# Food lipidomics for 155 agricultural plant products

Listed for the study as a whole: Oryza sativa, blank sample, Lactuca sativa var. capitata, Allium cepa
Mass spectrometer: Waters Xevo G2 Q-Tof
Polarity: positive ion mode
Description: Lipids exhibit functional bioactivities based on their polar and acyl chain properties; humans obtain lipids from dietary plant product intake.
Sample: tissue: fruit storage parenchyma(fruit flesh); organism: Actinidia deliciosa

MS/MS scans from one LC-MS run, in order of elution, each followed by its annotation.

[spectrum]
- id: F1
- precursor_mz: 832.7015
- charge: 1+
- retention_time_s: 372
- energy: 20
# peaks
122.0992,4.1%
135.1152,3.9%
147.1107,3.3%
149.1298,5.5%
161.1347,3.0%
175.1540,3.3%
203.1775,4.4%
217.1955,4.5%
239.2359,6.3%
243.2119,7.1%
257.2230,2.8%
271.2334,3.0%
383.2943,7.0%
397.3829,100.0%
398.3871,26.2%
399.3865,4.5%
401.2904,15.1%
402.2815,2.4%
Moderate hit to Sitoindoside I, CCCCCCCCCCCCCCCC(=O)OCC1OC(OC2CCC3(C)C(=CCC4C3CCC3(C)C(C(C)CCC(CC)C(C)C)CCC43)C2)C(O)C(O)C1O; C51H90O7 as [M+NH4]+. The formula is firmer than the structure. Branching and double-bond position are not determined by this spectrum. Class: Lipids and lipid-like molecules > Steroids and steroid derivatives.
Peak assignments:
- m/z 401.2904 C22H41O6+
- m/z 397.3829 C29H49+
- m/z 243.2119 C18H27+
- m/z 239.2359 C16H31O+
- m/z 217.1955 C16H25+
- m/z 203.1775 C15H23+

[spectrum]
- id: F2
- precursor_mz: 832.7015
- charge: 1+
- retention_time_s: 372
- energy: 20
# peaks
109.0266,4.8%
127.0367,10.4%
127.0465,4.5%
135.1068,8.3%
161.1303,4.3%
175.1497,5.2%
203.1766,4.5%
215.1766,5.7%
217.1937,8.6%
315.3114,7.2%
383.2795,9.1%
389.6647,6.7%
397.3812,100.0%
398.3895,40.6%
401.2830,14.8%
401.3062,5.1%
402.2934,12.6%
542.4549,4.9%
C51H90O7, [M+NH4]+: Sitoindoside I or an isomer (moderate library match). CCCCCCCCCCCCCCCC(=O)OCC1OC(OC2CCC3(C)C(=CCC4C3CCC3(C)C(C(C)CCC(CC)C(C)C)CCC43)C2)C(O)C(O)C1O The spectrum does not place double bonds or branches. Compound class: Steroids and steroid derivatives.
Peak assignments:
- m/z 401.2830 C29H37O+
- m/z 397.3812 C29H49+
- m/z 383.2795 C22H39O5+
- m/z 217.1937 C16H25+
- m/z 175.1497 C13H19+

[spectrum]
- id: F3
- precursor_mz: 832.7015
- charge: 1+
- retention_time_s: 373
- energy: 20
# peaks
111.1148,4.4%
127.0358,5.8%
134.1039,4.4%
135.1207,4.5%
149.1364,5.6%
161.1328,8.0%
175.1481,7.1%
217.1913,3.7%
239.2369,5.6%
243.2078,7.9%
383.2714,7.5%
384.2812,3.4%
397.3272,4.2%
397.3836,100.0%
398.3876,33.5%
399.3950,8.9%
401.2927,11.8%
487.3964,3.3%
Level 3: C51H90O7 | [M+NH4]+ | Sitoindoside I or isomer | CCCCCCCCCCCCCCCC(=O)OCC1OC(OC2CCC3(C)C(=CCC4C3CCC3(C)C(C(C)CCC(CC)C(C)C)CCC43)C2)C(O)C(O)C1O Chain isomers are possible. Belongs to Lipids and lipid-like molecules / Steroids and steroid derivatives.
Peak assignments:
- m/z 399.3950 C29H51+
- m/z 397.3836 C29H49+
- m/z 383.2714 C29H35+
- m/z 239.2369 C16H31O+
- m/z 175.1481 C13H19+
- m/z 161.1328 C12H17+

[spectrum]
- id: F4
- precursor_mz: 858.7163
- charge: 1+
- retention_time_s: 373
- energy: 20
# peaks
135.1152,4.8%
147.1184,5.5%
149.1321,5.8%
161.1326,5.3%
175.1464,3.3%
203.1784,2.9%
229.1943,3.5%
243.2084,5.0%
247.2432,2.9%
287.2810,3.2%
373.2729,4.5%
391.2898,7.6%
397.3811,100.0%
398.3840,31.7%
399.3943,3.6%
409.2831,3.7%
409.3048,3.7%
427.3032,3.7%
Likely formula C53H92O7 ([M+NH4]+, ion C53H96NO7+). Class: Steroids and steroid derivatives. Estimated probability 0.98.
Candidates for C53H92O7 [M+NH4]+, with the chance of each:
- 0.30 Sitoindoside II, CCCCCCCCC=CCCCCCCCC(=O)OCC1OC(OC2CCC3(C)C(=CCC4C3CCC3(C)C(C(C)CCC(CC)C(C)C)CCC43)C2)C(O)C(O)C1O
- 0.70 something else
Peak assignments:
- m/z 397.3811 C29H49+
- m/z 373.2729 C24H37O3+
- m/z 243.2084 C18H27+
- m/z 161.1326 C12H17+
- m/z 149.1321 C11H17+
- m/z 147.1184 C11H15+

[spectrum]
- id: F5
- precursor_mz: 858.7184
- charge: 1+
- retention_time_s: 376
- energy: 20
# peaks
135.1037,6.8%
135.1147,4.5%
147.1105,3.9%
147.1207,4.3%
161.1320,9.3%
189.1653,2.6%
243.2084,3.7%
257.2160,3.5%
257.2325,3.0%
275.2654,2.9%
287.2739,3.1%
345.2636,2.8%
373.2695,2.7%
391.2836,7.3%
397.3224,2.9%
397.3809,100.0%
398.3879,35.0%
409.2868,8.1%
Sitoindoside II, CCCCCCCCC=CCCCCCCCC(=O)OCC1OC(OC2CCC3(C)C(=CCC4C3CCC3(C)C(C(C)CCC(CC)C(C)C)CCC43)C2)C(O)C(O)C1O or a close isomer (C53H92O7, [M+NH4]+). Class: Steroids and steroid derivatives. Estimated probability 0.95.
Candidates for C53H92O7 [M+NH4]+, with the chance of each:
- 0.42 Sitoindoside II, CCCCCCCCC=CCCCCCCCC(=O)OCC1OC(OC2CCC3(C)C(=CCC4C3CCC3(C)C(C(C)CCC(CC)C(C)C)CCC43)C2)C(O)C(O)C1O
- 0.58 something else
Peak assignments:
- m/z 409.2868 C31H37+
- m/z 397.3809 C29H49+
- m/z 391.2836 C24H39O4+
- m/z 161.1320 C12H17+

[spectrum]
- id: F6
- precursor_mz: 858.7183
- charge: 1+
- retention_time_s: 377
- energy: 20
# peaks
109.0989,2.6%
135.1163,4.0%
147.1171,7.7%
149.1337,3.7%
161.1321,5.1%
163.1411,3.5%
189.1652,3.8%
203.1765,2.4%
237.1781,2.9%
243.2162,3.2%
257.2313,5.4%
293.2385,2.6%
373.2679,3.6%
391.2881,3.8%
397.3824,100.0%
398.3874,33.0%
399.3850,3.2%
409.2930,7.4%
Sitoindoside II, CCCCCCCCC=CCCCCCCCC(=O)OCC1OC(OC2CCC3(C)C(=CCC4C3CCC3(C)C(C(C)CCC(CC)C(C)C)CCC43)C2)C(O)C(O)C1O or a close isomer (C53H92O7, [M+NH4]+). Class: Steroids and steroid derivatives. Estimated probability 0.96.
Candidates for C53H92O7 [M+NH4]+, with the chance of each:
- 0.40 Sitoindoside II, CCCCCCCCC=CCCCCCCCC(=O)OCC1OC(OC2CCC3(C)C(=CCC4C3CCC3(C)C(C(C)CCC(CC)C(C)C)CCC43)C2)C(O)C(O)C1O
- 0.60 something else
Peak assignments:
- m/z 397.3824 C29H49+
- m/z 161.1321 C12H17+
- m/z 147.1171 C11H15+

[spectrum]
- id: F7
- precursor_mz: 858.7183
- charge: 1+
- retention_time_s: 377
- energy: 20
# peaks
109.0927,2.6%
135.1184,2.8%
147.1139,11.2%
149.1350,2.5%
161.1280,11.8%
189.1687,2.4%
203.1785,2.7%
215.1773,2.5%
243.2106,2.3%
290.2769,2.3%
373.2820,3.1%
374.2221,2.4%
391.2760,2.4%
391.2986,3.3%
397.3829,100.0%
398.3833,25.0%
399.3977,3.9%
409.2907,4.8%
Sitoindoside II, CCCCCCCCC=CCCCCCCCC(=O)OCC1OC(OC2CCC3(C)C(=CCC4C3CCC3(C)C(C(C)CCC(CC)C(C)C)CCC43)C2)C(O)C(O)C1O or a close isomer (C53H92O7, [M+NH4]+). Class: Steroids and steroid derivatives. Estimated probability 0.96.
Candidates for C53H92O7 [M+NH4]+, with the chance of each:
- 0.35 Sitoindoside II, CCCCCCCCC=CCCCCCCCC(=O)OCC1OC(OC2CCC3(C)C(=CCC4C3CCC3(C)C(C(C)CCC(CC)C(C)C)CCC43)C2)C(O)C(O)C1O
- 0.65 something else
Peak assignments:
- m/z 397.3829 C29H49+

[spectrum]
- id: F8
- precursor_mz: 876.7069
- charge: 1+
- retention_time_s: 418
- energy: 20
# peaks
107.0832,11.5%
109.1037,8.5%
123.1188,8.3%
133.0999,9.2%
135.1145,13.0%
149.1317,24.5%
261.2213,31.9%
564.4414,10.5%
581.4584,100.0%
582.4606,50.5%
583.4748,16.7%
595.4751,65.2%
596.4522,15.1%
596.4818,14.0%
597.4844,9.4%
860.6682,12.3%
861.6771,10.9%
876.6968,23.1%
Level 3: TG 53:9 | C56H90O6 | [M+NH4]+.
Peak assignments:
- m/z 860.6682 C55H90NO6+ (CH4 lost)
- m/z 597.4844 C39H65O4+
- m/z 595.4751 C39H63O4+
- m/z 583.4748 C38H63O4+
- m/z 581.4584 C38H61O4+
- m/z 564.4414 C37H58NO3+
- m/z 261.2213 C18H29O+
- m/z 149.1317 C11H17+
- m/z 133.0999 C10H13+

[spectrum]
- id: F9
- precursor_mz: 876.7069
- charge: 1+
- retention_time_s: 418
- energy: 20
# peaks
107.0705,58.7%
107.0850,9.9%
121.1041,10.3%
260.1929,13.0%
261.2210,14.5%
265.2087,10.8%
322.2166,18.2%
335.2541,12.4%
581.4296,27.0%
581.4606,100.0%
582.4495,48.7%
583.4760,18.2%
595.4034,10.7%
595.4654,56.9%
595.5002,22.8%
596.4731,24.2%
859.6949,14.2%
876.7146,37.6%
Ion formula C56H94NO6+; adduct and structure open. Class: Glycerolipids. Estimated probability 0.95.
Peak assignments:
- m/z 876.7146 C56H94NO6+ (precursor)
- m/z 596.4731 C38H62NO4+
- m/z 595.4034 C37H55O6+
- m/z 583.4760 C38H63O4+
- m/z 582.4495 C37H60NO4+
- m/z 581.4606 C38H61O4+
- m/z 322.2166 C22H28NO+
- m/z 261.2210 C18H29O+
- m/z 107.0850 C8H11+
- m/z 107.0705 C4H11O3+

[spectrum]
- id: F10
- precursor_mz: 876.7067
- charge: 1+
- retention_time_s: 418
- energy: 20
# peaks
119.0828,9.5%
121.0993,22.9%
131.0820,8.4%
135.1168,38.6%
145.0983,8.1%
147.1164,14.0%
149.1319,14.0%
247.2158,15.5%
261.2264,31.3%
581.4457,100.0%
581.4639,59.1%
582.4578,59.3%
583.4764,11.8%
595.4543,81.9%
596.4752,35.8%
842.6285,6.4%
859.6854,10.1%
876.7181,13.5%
Ion formula C56H94NO6+; adduct and structure open. Class: Glycerolipids. Estimated probability 0.93.
Peak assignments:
- m/z 876.7181 C56H94NO6+ (precursor)
- m/z 859.6854 C56H91O6+ (NH3 lost)
- m/z 583.4764 C38H63O4+
- m/z 582.4578 C37H60NO4+
- m/z 149.1319 C11H17+
- m/z 147.1164 C11H15+

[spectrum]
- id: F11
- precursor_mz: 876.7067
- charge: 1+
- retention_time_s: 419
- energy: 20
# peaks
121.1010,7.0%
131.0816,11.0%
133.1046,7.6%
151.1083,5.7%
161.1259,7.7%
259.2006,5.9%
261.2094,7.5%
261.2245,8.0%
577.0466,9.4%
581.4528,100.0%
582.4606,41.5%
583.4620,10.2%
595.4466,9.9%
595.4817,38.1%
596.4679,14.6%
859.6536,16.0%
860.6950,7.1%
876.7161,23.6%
Ion formula C56H94NO6+; adduct and structure open. Class: Glycerolipids. Estimated probability 0.97.
Peak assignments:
- m/z 876.7161 C56H94NO6+ (precursor)
- m/z 596.4679 C38H62NO4+
- m/z 581.4528 C38H61O4+

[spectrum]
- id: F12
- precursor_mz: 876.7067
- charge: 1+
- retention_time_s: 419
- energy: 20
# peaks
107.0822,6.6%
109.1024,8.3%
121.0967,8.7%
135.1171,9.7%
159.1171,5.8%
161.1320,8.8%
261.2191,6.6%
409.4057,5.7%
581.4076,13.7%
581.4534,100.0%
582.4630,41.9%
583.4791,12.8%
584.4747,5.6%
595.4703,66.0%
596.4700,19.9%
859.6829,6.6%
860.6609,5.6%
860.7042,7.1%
triacylglycerol; TG 53:9; C56H90O6; [M+NH4]+.
Peak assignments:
- m/z 859.6829 C56H91O6+ (NH3 lost)
- m/z 596.4700 C38H62NO4+
- m/z 595.4703 C39H63O4+
- m/z 581.4534 C38H61O4+
- m/z 409.4057 C27H53O2+
- m/z 261.2191 C18H29O+
- m/z 161.1320 C12H17+
- m/z 159.1171 C12H15+
- m/z 109.1024 C8H13+
